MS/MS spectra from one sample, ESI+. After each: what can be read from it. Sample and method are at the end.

{"title": "F1", "selected_ion_mz": 243.1335, "charge_state": "1+", "mass_to_charge": [84.045, 86.097, 129.066, 132.102, 170.196, 197.128, 243.134], "RelativeIntensity": [70, 100, 8, 45, 10, 41, 20], "label": ["C4H6NO+", "C5H12N+", "C5H9N2O2+", "C6H14NO2+", "", "C10H17N2O2+ (CH2O2 lost)", "C11H19N2O4+ (precursor)"]}
-> Composition C11H19N2O4+; not identified further. RT 302 s.

{"title": "F2", "selected_ion_mz": 274.1756, "charge_state": "1+", "mass_to_charge": [55.999, 61.962, 72.081, 86.097, 88.904, 118.086, 129.102, 157.097, 170.192, 204.211], "RelativeIntensity": [5, 6, 70, 7, 5, 17, 100, 32, 8, 7], "label": ["", "", "C4H10N+", "C5H12N+", "", "C5H12NO2+", "C6H13N2O+", "C7H13N2O2+", "", ""]}
-> Likely formula C12H23N3O4 ([M+H]+, ion C12H24N3O4+). RT 314 s.
Candidates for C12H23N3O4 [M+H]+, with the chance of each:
Gly-Val-Val, CC(C)C(NC(=O)C(NC(=O)CN)C(C)C)C(=O)O 45%
Val-Gly-Val, CC(C)C(N)C(=O)NCC(=O)NC(C(=O)O)C(C)C 5%
not listed 50%

{"title": "F3", "selected_ion_mz": 149.0230, "charge_state": "1+", "mass_to_charge": [63.945, 68.997, 121.028, 121.037, 149.023], "RelativeIntensity": [3, 4, 27, 3, 100], "label": ["", "C3HO2+ (C5H4O lost)", "C7H5O2+ (CO lost)", "", "C8H5O3+ (precursor)"]}
-> Composition C8H5O3+; not identified further. RT 316 s.

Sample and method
MS platform: Q Exactive
Study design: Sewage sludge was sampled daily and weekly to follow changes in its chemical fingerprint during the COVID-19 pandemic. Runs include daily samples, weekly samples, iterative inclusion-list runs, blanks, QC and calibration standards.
Material: sewage sludge
Method: iterative inclusion list acquisition
Dataset: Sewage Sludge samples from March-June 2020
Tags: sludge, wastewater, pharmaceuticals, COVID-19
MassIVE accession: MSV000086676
